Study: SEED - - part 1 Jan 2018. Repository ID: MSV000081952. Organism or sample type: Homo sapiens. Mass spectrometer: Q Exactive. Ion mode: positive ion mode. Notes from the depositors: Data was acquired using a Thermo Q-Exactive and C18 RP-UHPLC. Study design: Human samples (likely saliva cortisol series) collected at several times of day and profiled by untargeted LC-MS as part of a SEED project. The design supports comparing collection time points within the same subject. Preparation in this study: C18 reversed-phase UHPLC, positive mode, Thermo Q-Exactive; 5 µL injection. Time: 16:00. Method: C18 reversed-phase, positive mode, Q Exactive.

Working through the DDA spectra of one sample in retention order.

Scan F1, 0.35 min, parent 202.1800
high, above 20% of base peak: 102.0914 [C5H12NO+]	202.1802 [precursor]. mid, 5-20%: 62.0605 [C2H8NO+]	84.0809 [C5H10N+]. low, below 5%: 56.9652	70.0655	85.0649 [C5H9O+]	86.0965	100.0757	116.0705	123.1166 [C9H15+ (loss of C2H9NO2)]	143.0273	144.1019	146.1173 [C7H16NO2+ (loss of C4H8)]	178.9697	184.0967	186.1125.
ID: [M+H]+ of C11H23NO2. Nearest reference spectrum 4-Hydroxy-1-(2-hydroxyethyl)-2,2,6,6-tetramethylpiperidine, CC1(C)CC(O)CC(C)(C)N1CCO; the fit is partial, so an isomer is as likely.

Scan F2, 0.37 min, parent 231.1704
high, above 20% of base peak: 84.0809 [C5H10N+]	86.0965 [C5H12N+]	100.0757 [C5H10NO+]	112.1120 [C7H14N+]	178.1226 [C11H16NO+ (loss of 2 H2O + NH3)]	195.1496 [C11H19N2O+ (loss of 2 H2O)]	213.1595 [C11H21N2O2+ (loss of H2O)]. mid, 5-20%: 70.0653 [C4H8N+]	72.0813 [C4H10N+]	85.0285 [C4H5O2+]	96.0807 [C6H10N+]	101.0597 [C5H9O2+]	103.1231 [C5H15N2+]	116.0706 [C5H10NO2+]	118.0863 [C5H12NO2+]	128.0710 [C6H10NO2+]	129.0544 [C6H9O3+]	129.1386 [C7H17N2+]	130.0860 [C6H12NO2+]	138.0916 [C8H12NO+ (loss of C3H11NO2)]	167.0329	168.1022 [C9H14NO2+ (loss of C2H9NO)]	214.1434 [C11H20NO3+ (loss of NH3)]	231.1697 [precursor]. low, below 5%: 83.0491 [C5H7O+]	84.9597	114.0913 [C6H12NO+]	186.1121 [C9H16NO3+ (loss of C2H7N)].
ID: C11H23N2O3+; most likely C11H22N2O3 as [M+H]+. No structure assigned. Confidence 0.95.

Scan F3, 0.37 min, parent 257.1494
high, above 20% of base peak: 84.0807 [C5H10N+]	165.1024 [C9H13N2O+ (loss of C3H8O3)]	221.1292 [C12H17N2O2+ (loss of 2 H2O)]	225.1236 [C11H17N2O3+ (loss of CH4O)]	239.1390 [C12H19N2O3+ (loss of H2O)]	257.1496 [precursor]. mid, 5-20%: 70.0652 [C4H8N+]	72.0811 [C4H10N+]	101.0600 [C5H9O2+]	136.0757 [C8H10NO+]	149.1076 [C9H13N2+]	163.0866 [C9H11N2O+ (loss of C3H10O3)]	207.1125 [C11H15N2O2+ (loss of CH6O2)]	221.0428	243.9783. low, below 5%: 69.0339	82.0652 [C5H8N+]	84.0442 [C4H6NO+]	125.0713	128.0709 [C6H10NO2+]	165.0547	188.9247	188.9842	215.9116	226.1256	234.9576	240.0868	240.1228.
ID: C12H21N2O4+; most likely C12H20N2O4 as [M+H]+. No structure assigned. Confidence 0.84.

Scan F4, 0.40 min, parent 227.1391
high, above 20% of base peak: 167.1180 [C9H15N2O+ (loss of C2H4O2)]	209.1284 [C11H17N2O2+ (loss of H2O)]	227.1391 [precursor]. mid, 5-20%: 84.0808 [C5H10N+]	209.0382	216.9904. low, below 5%: 70.0654 [C4H8N+]	72.0810 [C4H10N+]	101.0597 [C5H9O2+]	113.9633	126.0547	137.1071	163.1231 [C10H15N2+ (loss of CH2O2 + H2O)]	163.9401	167.0703 [C9H11O3+ (loss of C2H8N2)]	168.1209	181.1335 [C10H17N2O+ (loss of CH2O2)]	191.1178 [C11H15N2O+ (loss of 2 H2O)]	209.0932	210.0752	210.1129.
ID: Ion formula C11H19N2O3+; adduct and structure open. Confidence 0.99.

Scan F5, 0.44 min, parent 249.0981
high, above 20% of base peak: 188.1054 [C10H12N4+•]	205.1085 [C10H13N4O+ (loss of CO2)]	249.0977 [precursor]. low, below 5%: 70.0655 [C4H8N+]	84.0808 [C5H10N+]	84.9599	189.0403 [C8H5N4O2+ (loss of C3H8O)]	206.1111	222.0448.
ID: Ion C11H13N4O3+; neutral C11H12N4O3, RDBE 8; structure open.

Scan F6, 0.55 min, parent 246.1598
high, above 20% of base peak: 72.0810 [C4H10N+]	84.0809 [C5H10N+]. mid, 5-20%: 215.0887	229.1337 [C14H17N2O+ (loss of NH3)]	246.1606 [precursor]. low, below 5%: 97.9866	171.0965.
ID: C14H20N3O+; most likely C14H19N3O as [M+H]+. No structure assigned. Confidence 0.93.

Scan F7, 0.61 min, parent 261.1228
high, above 20% of base peak: 201.1021 [C12H13N2O+ (loss of C2H4O2)]	243.1127 [C14H15N2O2+ (loss of H2O)]	261.1235 [precursor]. mid, 5-20%: 237.9086. low, below 5%: 84.0444 [C4H6NO+]	86.0965 [C5H12N+]	98.0964 [C6H12N+]	171.0918 [C11H11N2+ (loss of C3H6O3)]	186.8531	197.1065 [C13H13N2+ (loss of CH2O2 + H2O)]	225.1028 [C14H13N2O+ (loss of 2 H2O)].
ID: C14H17N2O3+; most likely C14H16N2O3 as [M+H]+. No structure assigned. Confidence 0.76.

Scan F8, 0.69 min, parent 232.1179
high, above 20% of base peak: 69.0339 [C4H5O+]	81.0337 [C5H5O+]	116.0707 [C5H10NO2+]	117.0547 [C5H9O3+]	168.1019 [C9H14NO2+ (loss of CH2O2 + H2O)]	186.1125 [C9H16NO3+ (loss of CH2O2)]. mid, 5-20%: 56.0499 [C3H6N+]	70.0655 [C4H8N+]	71.0496 [C4H7O+]	72.0809 [C4H10N+]	84.9599	86.0965 [C5H12N+]	99.0440 [C5H7O2+]	138.0909 [C8H12NO+ (loss of C2H6O4)]	172.0953	174.1284.
ID: C10H18NO5+; most likely C10H17NO5 as [M+H]+. No structure assigned. Likely class: Carboxylic acids and derivatives. Confidence 0.73.

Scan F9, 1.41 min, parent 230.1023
high, above 20% of base peak: 115.0389 [C5H7O3+]	138.0914 [C8H12NO+ (loss of C2H4O4)]	166.0864 [C9H12NO2+ (loss of CH2O2 + H2O)]	184.0966 [C9H14NO3+ (loss of CH2O2)]. mid, 5-20%: 70.0656 [C4H8N+]	84.9596	96.0443 [C5H6NO+]	124.0757 [C7H10NO+]	230.1036 [precursor]. low, below 5%: 127.0250	142.8400	223.9130.
ID: C10H16NO5+; most likely C10H15NO5 as [M+H]+. No structure assigned. Confidence 0.96.
Ranked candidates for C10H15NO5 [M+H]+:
1-(4-carboxybutanoyl)pyrrolidine-2-carboxylic acid, O=C(O)CCCC(=O)N1CCCC1C(=O)O, p=36%
not listed, p=64%

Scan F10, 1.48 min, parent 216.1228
high, above 20% of base peak: 101.0598 [C5H9O2+]	116.0707 [C5H10NO2+]	157.0260. mid, 5-20%: 56.8968	83.0494 [C5H7O+]	95.0853 [C7H11+]	152.1071 [C9H14NO+ (loss of CH2O2 + H2O)]	155.9736	170.1174 [C9H16NO2+ (loss of CH2O2)]	176.8206.
ID: Ion formula C10H18NO4+; adduct and structure open. Likely class: Carboxylic acids and derivatives. Confidence 0.98.

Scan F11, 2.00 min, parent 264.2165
high, above 20% of base peak: 246.2068 [C13H28NO3+ (loss of H2O)]	264.2165 [precursor]. mid, 5-20%: 75.0353	88.1186	120.0806 [C8H10N+]	208.0153	228.1958 [C13H26NO2+ (loss of 2 H2O)].
ID: Best ion formula, uncertain: C13H30NO4+. Confidence 0.83.
Ranked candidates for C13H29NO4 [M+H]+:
5-(octylamino)pentane-1,2,3,4-tetrol, CCCCCCCCNCC(O)C(O)C(O)CO, p=29%
not listed, p=71%

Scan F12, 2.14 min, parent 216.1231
high, above 20% of base peak: 84.0810 [C5H10N+]	87.0441 [C4H7O2+]	152.1067 [C9H14NO+ (loss of CH2O2 + H2O)]	157.0264	170.1175 [C9H16NO2+ (loss of CH2O2)]	216.1223 [precursor]. mid, 5-20%: 50.0556	68.0498 [C4H6N+]	86.0601 [C4H8NO+]	182.1583.
ID: C10H18NO4+; most likely C10H17NO4 as [M+H]+. No structure assigned. Confidence 0.97.

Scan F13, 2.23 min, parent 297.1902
high, above 20% of base peak: 89.0597 [C4H9O2+]	133.0858 [C6H13O3+]. mid, 5-20%: 59.0497 [C3H7O+]. low, below 5%: 87.0441	195.1220	232.9285	250.9394.
ID: C13H29O7+; most likely C13H28O7 as [M+H]+. No structure assigned. Likely class: Organooxygen compounds. Confidence 0.98.
Ranked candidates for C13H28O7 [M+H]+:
hexaethylene glycol monomethyl ether, COCCOCCOCCOCCOCCOCCO, p=19%
CC(CO)OCCOCCOCCOCCOCCO (in silico), p=11%
OCCCOCCOCCOCCOCCOCCO, p=10%
CC(O)COCCOCCOCCOCCOCCO, p=9%
not listed, p=51%

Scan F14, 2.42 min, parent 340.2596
high, above 20% of base peak: 96.0807 [C6H10N+]	114.0913 [C6H12NO+]	209.1649 [C12H21N2O+]	227.1754 [C12H23N2O2+]	322.2486 [C18H32N3O2+ (loss of H2O)]	340.2596 [precursor]. mid, 5-20%: 69.0702 [C5H9+]	113.1073 [C6H13N2+]	226.1915 [C12H24N3O+]	323.2523. low, below 5%: 210.1683.
ID: Ion formula C18H34N3O3+; adduct and structure open. Likely class: Lactams. Confidence 0.99.

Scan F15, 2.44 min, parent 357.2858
high, above 20% of base peak: 209.1648 [C12H21N2O+]	322.2488 [C18H32N3O2+ (loss of H2O + NH3)]	340.2598 [C18H34N3O3+ (loss of NH3)]. mid, 5-20%: 96.0808 [C6H10N+]	114.0916 [C6H12NO+]	227.1750 [C12H23N2O2+]	323.2514	341.2632.
ID: Ion formula C18H37N4O3+; adduct and structure open. Confidence 0.93.
Ranked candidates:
O=C1CCCCCNC(=O)CCCCCNC(=O)CCCCCN1 as [M+NH4]+, p=22%
NCCCCCC(=O)NCCCCCC(=O)NCCCCCC(N)=O as [M+H]+ (in silico), p=5%
not listed, p=73%

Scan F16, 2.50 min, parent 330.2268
high, above 20% of base peak: 116.1069 [C6H14NO+]	330.2280 [precursor]. mid, 5-20%: 76.0761 [C3H10NO+]	81.0701 [C6H9+]	123.1165 [C9H15+]. low, below 5%: 72.0811	84.0808 [C5H10N+]	103.9053	171.1469.
ID: C17H32NO5+; most likely C17H31NO5 as [M+H]+. No structure assigned. Confidence 0.96.
Ranked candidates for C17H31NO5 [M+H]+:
COCCN1C(C)(C)CC(OC(=O)CCCC(=O)O)CC1(C)C (in silico), p=9%
COCCN1C(C)(C)CC(OC(=O)CCC(=O)OC)CC1(C)C (in silico), p=6%
not listed, p=85%

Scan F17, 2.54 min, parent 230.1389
high, above 20% of base peak: 101.0599 [C5H9O2+]	130.0863 [C6H12NO2+]. mid, 5-20%: 83.0493 [C5H7O+]	84.0808 [C5H10N+]	113.0598 [C6H9O2+]	166.1227 [C10H16NO+ (loss of CH2O2 + H2O)]	167.1078	184.1332 [C10H18NO2+ (loss of CH2O2)]. low, below 5%: 70.0653 [C4H8N+]	84.9598.
ID: C11H20NO4+; most likely C11H19NO4 as [M+H]+. No structure assigned. Confidence 0.81.

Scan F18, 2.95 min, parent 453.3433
high, above 20% of base peak: 114.0914 [C6H12NO+]	209.1649 [C12H21N2O+]	322.2487 [C18H32N3O2+]	435.3331 [C24H43N4O3+ (loss of H2O)]	453.3436 [precursor]. mid, 5-20%: 96.0808 [C6H10N+]	113.1073 [C6H13N2+]	226.1915 [C12H24N3O+]	227.1755 [C12H23N2O2+]	228.1595 [C12H22NO3+]	340.2592 [C18H34N3O3+]	436.3362. low, below 5%: 69.0702 [C5H9+]	208.1808 [C12H22N3+]	210.1684	321.2641 [C18H33N4O+]	323.2538	339.2757 [C18H35N4O2+].
ID: Ion formula C24H45N4O4+; adduct and structure open. Confidence 0.99.

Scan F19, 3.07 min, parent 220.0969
high, above 20% of base peak: 75.0443 [C3H7O2+]	90.9765	91.0541 [C7H7+]	118.0650 [C8H8N+]	146.0965 [C10H12N+ (loss of C2H2O3)]	174.0914 [C11H12NO+ (loss of CH2O2)]	192.1017 [C11H14NO2+ (loss of CO)]	220.0965 [precursor]. mid, 5-20%: 57.0340 [C3H5O+]	120.0809 [C8H10N+]. low, below 5%: 105.0696	129.0699 [C10H9+ (loss of C2H5NO3)]	156.0816 [C11H10N+ (loss of CH2O2 + H2O)]	175.0954.
ID: Ion formula C12H14NO3+; adduct and structure open. Confidence 1.00.

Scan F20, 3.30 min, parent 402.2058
high, above 20% of base peak: 86.0965 [C5H12N+]	89.0597	116.0707 [C5H10NO2+]. mid, 5-20%: 70.0652 [C4H8N+]	80.0548	129.0184 [C5H5O4+]	133.0860. low, below 5%: 146.0636	149.0304	177.1120	229.1539	296.1051.
ID: C18H32N3O5S+; most likely C18H31N3O5S as [M+H]+. No structure assigned. Confidence 0.93.
Ranked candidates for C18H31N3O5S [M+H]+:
CCC(C)C(NC(=O)C(CCSC)NC(C)=O)C(=O)N1CCCC1C(=O)O (in silico), p=20%
CSCCC(NC(C)=O)C(=O)NC(CC(C)C)C(=O)N1CCCC1C(=O)O (in silico), p=3%
not listed, p=77%

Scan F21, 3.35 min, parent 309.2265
high, above 20% of base peak: 59.0496 [C3H7O+]	117.0908 [C6H13O2+]. mid, 5-20%: 57.0340 [C3H5O+]	105.0334 [C7H5O+]. low, below 5%: 68.9517	78.0103	81.9909	197.1240.
ID: C15H33O6+; most likely C15H32O6 as [M+H]+. No structure assigned. Likely class: Organooxygen compounds. Confidence 0.98.
Ranked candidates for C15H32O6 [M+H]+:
PPG (5), CC(O)COC(C)COC(C)COC(C)COC(C)CO, p=28%
CC(O)COCC(C)OC(C)COCC(C)OC(C)CO, p=8%
CC(O)COC(C)COCC(C)OCC(C)OCC(C)O, p=4%
OCCCOCCCOCCCOCCCOCCCO, p=3%
not listed, p=57%

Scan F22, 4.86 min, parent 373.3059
high, above 20% of base peak: 84.0809 [C5H10N+]	129.1023 [C6H13N2O+]	130.0862 [C6H12NO2+]	147.1129 [C6H15N2O2+]	373.3055 [precursor]. mid, 5-20%: 90.9770	155.0820 [C7H11N2O2+]	261.0610	271.8430	355.2982	364.6553. low, below 5%: 64.9896	102.9648	196.2389	298.9461.
ID: C20H41N2O4+; most likely C20H40N2O4 as [M+H]+. No structure assigned. Likely class: Carboxylic acids and derivatives. Confidence 0.98.
Ranked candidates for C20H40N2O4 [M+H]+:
3-hydroxytetradecanoyl lysine, CCCCCCCCCCCC(O)CC(=O)NC(CCCCN)C(=O)O (in silico), p=12%
not listed, p=88%
